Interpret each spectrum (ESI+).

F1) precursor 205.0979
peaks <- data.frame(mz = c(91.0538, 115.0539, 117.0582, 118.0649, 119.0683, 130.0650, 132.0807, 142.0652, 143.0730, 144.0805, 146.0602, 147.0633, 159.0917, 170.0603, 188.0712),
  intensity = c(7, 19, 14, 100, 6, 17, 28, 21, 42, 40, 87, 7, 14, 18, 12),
  label = c("C7H7+ (loss of C4H6N2O2)", "C9H7+ (loss of C2H6N2O2)", NA, "C8H8N+ (piece *c1c[nH]c2ccccc12)", NA, "C9H8N+ indolylmethyl (quinolinium)", "C9H10N+ (piece *Cc1c[nH]c2ccccc12)", "C10H8N+ (loss of CH5NO2)", "C10H9N+•", "C10H10N+ (loss of CH3NO2)", "C9H8NO+ (loss of C2H5NO)", NA, "C10H11N2+ tryptophan immonium", "C11H8NO+ (loss of H2O + NH3)", "C11H10NO2+ (loss of NH3)"))
Interpretation: Neutral formula C11H12N2O2 ([M+H]+); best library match Tryptophan, SMILES NC(Cc1c[nH]c2ccccc12)C(=O)O. Observed at 183 s.

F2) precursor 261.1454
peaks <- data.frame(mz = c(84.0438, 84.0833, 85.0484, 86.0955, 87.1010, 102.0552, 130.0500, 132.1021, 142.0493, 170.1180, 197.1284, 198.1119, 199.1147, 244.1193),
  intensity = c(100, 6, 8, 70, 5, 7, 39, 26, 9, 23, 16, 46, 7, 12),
  label = c("C4H6NO+ (loss of C7H15NO4)", NA, NA, "C5H12N+ (loss of C6H9NO5)", NA, NA, "C5H8NO3+ (loss of C6H13NO2)", "C6H14NO2+ (loss of C5H7NO3)", "C6H8NO3+ (loss of C5H13NO2)", "C9H16NO2+ (loss of C2H5NO3)", "C10H17N2O2+ (loss of CH2O2 + H2O)", "C10H16NO3+ (loss of CH5NO2)", NA, NA))
Interpretation: C11H20N2O5, seen as [M+H]+. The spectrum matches gamma-Glutamylleucine, CC(C)CC(N=C(O)CCC(N)C(=O)O)C(=O)O (MSI level 2). Stereochemistry is not determined. Observed at 182 s.

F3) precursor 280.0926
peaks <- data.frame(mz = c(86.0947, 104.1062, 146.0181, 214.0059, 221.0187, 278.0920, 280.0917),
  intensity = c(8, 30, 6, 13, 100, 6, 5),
  label = c(NA, "C5H14NO+ choline", NA, NA, "C5H11NaO6P+ (piece *CCOP(=O)([O-])OCC(O)CO)", NA, "C8H20NNaO6P+ precursor"))
Interpretation: Best structure, with high confidence: Glycero-3-phosphocholine, C[N+](C)(C)CCOP(=O)([O-])OCC(O)CO (C8H20NO6P, [M+Na]+). Estimated probability 0.95. Observed at 36 s.
Ranked candidates for C8H20NO6P [M+Na]+: Glycero-3-phosphocholine, C[N+](C)(C)CCOP(=O)([O-])OCC(O)CO, p=0.95; something else, p=0.05

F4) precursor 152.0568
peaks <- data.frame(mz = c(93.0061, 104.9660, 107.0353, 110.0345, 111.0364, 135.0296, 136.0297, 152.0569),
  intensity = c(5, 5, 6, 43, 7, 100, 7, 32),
  label = c(NA, NA, "C4H3N4+ (loss of CH3NO)", "C4H4N3O+ (loss of CH2N2)", NA, "C5H3N4O+ (loss of NH3)", NA, "C5H6N5O+ precursor"))
Interpretation: Ion formula C5H6N5O+; adduct and structure open. Estimated probability 1.00. Observed at 64 s.

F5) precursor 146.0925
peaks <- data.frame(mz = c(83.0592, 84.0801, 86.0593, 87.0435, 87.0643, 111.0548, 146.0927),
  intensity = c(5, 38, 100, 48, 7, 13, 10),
  label = c(NA, NA, "C4H8NO+ (loss of CH4N2O)", "C4H7O2+ (loss of CH5N3)", NA, "C5H7N2O+ (loss of H2O + NH3)", "C5H12N3O2+ precursor"))
Interpretation: C5H12N3O2+; most likely C5H11N3O2 as [M+H]+. No structure assigned. Estimated probability 1.00. Observed at 51 s.
Ranked candidates for C5H11N3O2 [M+H]+: 4-guanidinobutanoic acid, NC(N)=NCCCC(=O)O, p=0.50; 4-(hydrazinylmethylideneamino)butanoic acid, NN=CNCCCC(=O)O, p=0.03; something else, p=0.47

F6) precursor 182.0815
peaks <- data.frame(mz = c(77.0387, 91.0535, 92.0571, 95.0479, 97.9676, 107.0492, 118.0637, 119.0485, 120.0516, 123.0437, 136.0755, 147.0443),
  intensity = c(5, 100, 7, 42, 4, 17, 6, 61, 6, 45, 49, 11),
  label = c("C6H5+ phenyl", "C7H7+ benzyl/tropylium", NA, NA, NA, "C7H7O+ hydroxybenzyl", NA, "C8H7O+ (loss of CH5NO2)", NA, "C7H7O2+ (loss of C2H5NO)", "C8H10NO+ tyrosine immonium", "C9H7O2+ (loss of H2O + NH3)"))
Interpretation: Tyrosine, C9H11NO3, [M+H]+, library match (level 2). SMILES NC(Cc1ccc(O)cc1)C(=O)O. Observed at 42 s.

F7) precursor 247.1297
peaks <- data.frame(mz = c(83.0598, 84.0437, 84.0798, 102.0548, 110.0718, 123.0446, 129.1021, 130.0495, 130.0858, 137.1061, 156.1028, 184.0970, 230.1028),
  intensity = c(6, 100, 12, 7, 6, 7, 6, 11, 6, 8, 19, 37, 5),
  label = c("C4H7N2+ (loss of C6H12O5)", "C4H6NO+ (loss of C6H13NO4)", "C5H10N+ (loss of C5H9NO5)", "C4H8NO2+ (loss of C6H11NO3)", NA, "C7H7O2+ (loss of C3H12N2O3)", "C6H13N2O+ (loss of C4H6O4)", "C5H8NO3+ (loss of C5H11NO2)", "C6H12NO2+ (loss of C4H7NO3)", "C8H13N2+ (loss of C2H6O5)", NA, "C9H14NO3+ (loss of CH5NO2)", "C10H16NO5+ (loss of NH3)"))
Interpretation: C10H19N2O5+; most likely C10H18N2O5 as [M+H]+. No structure assigned. Estimated probability 0.97. Observed at 83 s.
Ranked candidates for C10H18N2O5 [M+H]+: gamma-glutamylvaline, CC(C)C(NC(=O)CCC(N)C(=O)O)C(=O)O, p=0.45; 2-amino-5-[[(1S)-1-carboxybutyl]amino]-5-oxopentanoic acid, CCCC(NC(=O)CCC(N)C(=O)O)C(=O)O, p=0.05; something else, p=0.50

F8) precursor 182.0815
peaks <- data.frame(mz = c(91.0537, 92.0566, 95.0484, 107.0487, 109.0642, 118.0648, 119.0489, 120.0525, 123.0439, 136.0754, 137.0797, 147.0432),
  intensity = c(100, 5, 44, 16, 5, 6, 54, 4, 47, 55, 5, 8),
  label = c("C7H7+ benzyl/tropylium", NA, "C6H7O+ (piece *c1ccc(O)cc1)", "C7H7O+ hydroxybenzyl", "C7H9O+ (piece *Cc1ccc(O)cc1)", "C8H8N+ (loss of CH2O2 + H2O)", "C8H7O+ (loss of CH5NO2)", NA, "C7H7O2+ (loss of C2H5NO)", "C8H10NO+ tyrosine immonium", NA, "C9H7O2+ (loss of H2O + NH3)"))
Interpretation: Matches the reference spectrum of Tyrosine. Formula C9H11NO3, ion [M+H]+, structure NC(Cc1ccc(O)cc1)C(=O)O. Observed at 41 s.

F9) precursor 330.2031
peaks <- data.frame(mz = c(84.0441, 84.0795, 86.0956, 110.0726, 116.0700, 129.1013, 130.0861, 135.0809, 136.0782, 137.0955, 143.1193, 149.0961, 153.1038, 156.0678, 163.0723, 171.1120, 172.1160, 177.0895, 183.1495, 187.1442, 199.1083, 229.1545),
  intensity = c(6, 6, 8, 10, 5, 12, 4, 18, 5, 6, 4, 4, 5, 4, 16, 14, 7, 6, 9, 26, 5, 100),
  label = c("C4H6NO+", NA, "C5H12N+", NA, "C5H10NO2+", "C6H13N2O+", "C6H12NO2+", "C9H11O+ (loss of C6H17N3O4)", NA, "C9H13O+ (loss of C6H15N3O4)", NA, "C10H13O+ (loss of C5H15N3O4)", NA, NA, NA, "C8H15N2O2+ (loss of C7H13NO3)", NA, NA, "C10H19N2O+ (loss of C5H9NO4)", "C9H19N2O2+ (loss of C6H9NO3)", "C9H15N2O3+ (loss of C6H13NO2)", "C11H21N2O3+ (loss of C4H7NO2)"))
Interpretation: Ion formula C15H28N3O5+; adduct and structure open. Estimated probability 1.00. Observed at 206 s.

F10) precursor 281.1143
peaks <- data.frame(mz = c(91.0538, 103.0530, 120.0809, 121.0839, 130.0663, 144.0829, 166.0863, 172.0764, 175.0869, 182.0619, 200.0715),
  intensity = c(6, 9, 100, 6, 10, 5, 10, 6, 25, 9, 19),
  label = c("C7H7+ benzyl/tropylium", NA, "C8H10N+ phenylalanine immonium", NA, NA, NA, "C9H12NO2+ (piece *NC(Cc1ccccc1)C(=O)O)", NA, "C10H11N2O+ (loss of C3H6O4)", NA, NA))
Interpretation: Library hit: Asp-Phe; C13H16N2O5; [M+H]+; NC(CC(=O)O)C(=O)NC(Cc1ccccc1)C(=O)O. Observed at 186 s.

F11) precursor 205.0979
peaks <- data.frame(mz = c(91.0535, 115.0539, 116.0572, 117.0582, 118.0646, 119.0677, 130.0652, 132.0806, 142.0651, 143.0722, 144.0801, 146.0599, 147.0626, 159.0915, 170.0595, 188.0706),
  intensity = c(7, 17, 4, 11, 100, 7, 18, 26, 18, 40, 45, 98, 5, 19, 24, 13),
  label = c("C7H7+ (loss of C4H6N2O2)", "C9H7+ (loss of C2H6N2O2)", NA, NA, "C8H8N+ (piece *c1c[nH]c2ccccc12)", NA, "C9H8N+ indolylmethyl (quinolinium)", "C9H10N+ (piece *Cc1c[nH]c2ccccc12)", "C10H8N+ (loss of CH5NO2)", "C10H9N+•", "C10H10N+ (loss of CH3NO2)", "C9H8NO+ (loss of C2H5NO)", NA, "C10H11N2+ tryptophan immonium", "C11H8NO+ (loss of H2O + NH3)", "C11H10NO2+ (loss of NH3)"))
Interpretation: Tryptophan, C11H12N2O2, [M+H]+, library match (level 2). SMILES NC(Cc1c[nH]c2ccccc12)C(=O)O. Observed at 178 s.

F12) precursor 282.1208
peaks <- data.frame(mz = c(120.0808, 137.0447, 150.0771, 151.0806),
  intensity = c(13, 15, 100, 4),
  label = c("C8H10N+ (loss of C3H6N4O4)", "C5H5N4O+ (loss of C6H11NO3)", "C6H8N5+ (loss of C5H8O4)", NA))
Interpretation: Ion formula C11H16N5O4+; adduct and structure open. Likely class: Purine nucleosides. Estimated probability 1.00. Observed at 114 s.

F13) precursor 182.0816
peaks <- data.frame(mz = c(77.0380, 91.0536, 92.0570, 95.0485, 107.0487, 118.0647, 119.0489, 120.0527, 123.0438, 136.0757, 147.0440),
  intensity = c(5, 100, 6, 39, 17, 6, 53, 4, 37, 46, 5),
  label = c("C6H5+ phenyl", "C7H7+ benzyl/tropylium", NA, "C6H7O+ (piece *c1ccc(O)cc1)", "C7H7O+ hydroxybenzyl", "C8H8N+ (loss of CH2O2 + H2O)", "C8H7O+ (loss of CH5NO2)", NA, "C7H7O2+ (loss of C2H5NO)", "C8H10NO+ tyrosine immonium", "C9H7O2+ (loss of H2O + NH3)"))
Interpretation: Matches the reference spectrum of Tyrosine. Formula C9H11NO3, ion [M+H]+, structure O=C(O)C(N)Cc1ccc(O)cc1. Observed at 57 s.

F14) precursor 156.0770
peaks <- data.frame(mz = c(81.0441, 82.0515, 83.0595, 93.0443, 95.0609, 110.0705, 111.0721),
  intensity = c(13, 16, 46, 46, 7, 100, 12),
  label = c("C4H5N2+ (piece *Cc1cnc[nH]1)", NA, "C4H7N2+ (piece *Cc1cnc[nH]1)", "C5H5N2+ (loss of CH5NO2)", "C5H7N2+ (loss of CH3NO2)", "C5H8N3+ histidine immonium", NA))
Interpretation: Neutral formula C6H9N3O2 ([M+H]+); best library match histidine, SMILES n1c[nH]c(CC(N)C(=O)O)c1. Observed at 44 s.

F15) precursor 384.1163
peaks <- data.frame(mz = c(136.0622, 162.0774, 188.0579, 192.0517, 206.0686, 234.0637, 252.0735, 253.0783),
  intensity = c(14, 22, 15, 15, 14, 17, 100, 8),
  label = c("C5H6N5+ protonated adenine", "C7H8N5+", "C10H8N2O2+•", "C7H6N5O2+ (loss of C7H12O6)", "C10H10N2O3+•", "C11H10N2O4+•", "C11H12N2O5+•", NA))
Interpretation: Level 2: S-N6-succinyladenosine | C14H17N5O8 | [M+H]+ | O=C(O)CC(Nc1ncnc2c1ncn2C1OC(CO)C(O)C1O)C(=O)O. Observed at 174 s.

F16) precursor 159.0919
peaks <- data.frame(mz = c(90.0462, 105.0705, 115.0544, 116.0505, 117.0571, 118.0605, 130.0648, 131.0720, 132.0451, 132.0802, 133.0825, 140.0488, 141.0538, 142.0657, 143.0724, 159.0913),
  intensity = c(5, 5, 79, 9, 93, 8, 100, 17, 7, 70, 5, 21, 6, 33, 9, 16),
  label = c(NA, "C8H9+ (loss of C2H2N2)", "C9H7+ (loss of CH4N2)", NA, "C8H7N+•", NA, "C9H8N+ (loss of CH3N)", "C9H9N+•", NA, "C9H10N+ (loss of HCN)", NA, NA, NA, "C10H8N+ (loss of NH3)", NA, "C10H11N2+ precursor"))
Interpretation: C10H11N2+; most likely C10H10N2 as [M+H]+. No structure assigned. Estimated probability 0.94. Observed at 182 s.
Ranked candidates for C10H10N2 [M+H]+: 1,2,3,4-tetrahydropyrrolo[2,3-b]indole, c1ccc2c3c([nH]c2c1)NCC3, p=0.39; 3-(aziridin-2-yl)-1H-indole, c1ccc2c(C3CN3)c[nH]c2c1, p=0.10; 2-(1H-indol-3-yl)ethanimine, N=CCc1c[nH]c2ccccc12, p=0.06; something else, p=0.45

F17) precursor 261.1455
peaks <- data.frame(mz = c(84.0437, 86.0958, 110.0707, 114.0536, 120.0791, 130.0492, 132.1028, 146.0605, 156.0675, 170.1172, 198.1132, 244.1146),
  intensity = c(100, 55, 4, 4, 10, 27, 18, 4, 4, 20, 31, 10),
  label = c("C4H6NO+ (loss of C7H15NO4)", "C5H12N+ (loss of C6H9NO5)", NA, NA, NA, "C5H8NO3+ (loss of C6H13NO2)", NA, NA, NA, "C9H16NO2+ (loss of C2H5NO3)", NA, NA))
Interpretation: Neutral formula C11H20N2O5 ([M+H]+); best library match gamma-Glutamylleucine, SMILES CC(C)CC(N=C(O)CCC(N)C(=O)O)C(=O)O. Isomers are not excluded. Observed at 183 s.

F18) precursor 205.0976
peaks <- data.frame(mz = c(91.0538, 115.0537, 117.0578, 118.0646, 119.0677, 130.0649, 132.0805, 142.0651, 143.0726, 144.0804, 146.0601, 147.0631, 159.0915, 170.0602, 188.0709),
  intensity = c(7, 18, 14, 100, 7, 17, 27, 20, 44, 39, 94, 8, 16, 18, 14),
  label = c("C7H7+ (loss of C4H6N2O2)", "C9H7+ (loss of C2H6N2O2)", "C8H7N+•", "C8H8N+ (piece *c1c[nH]c2ccccc12)", NA, "C9H8N+ indolylmethyl (quinolinium)", "C9H10N+ (piece *Cc1c[nH]c2ccccc12)", "C10H8N+ (loss of CH5NO2)", "C10H9N+•", "C10H10N+ (loss of CH3NO2)", "C9H8NO+ (loss of C2H5NO)", NA, "C10H11N2+ tryptophan immonium", "C11H8NO+ (loss of H2O + NH3)", "C11H10NO2+ (loss of NH3)"))
Interpretation: Tryptophan, C11H12N2O2, [M+H]+, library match (level 2). SMILES NC(Cc1c[nH]c2ccccc12)C(=O)O. Observed at 180 s.

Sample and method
Source: Kyphosus vaigiensis
Instrument: maXis
Preparation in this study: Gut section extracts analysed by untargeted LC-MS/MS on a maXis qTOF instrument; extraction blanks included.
Setting: farmed
Treatment: Sargassum diet
Material: gut (foregut or midgut)
Data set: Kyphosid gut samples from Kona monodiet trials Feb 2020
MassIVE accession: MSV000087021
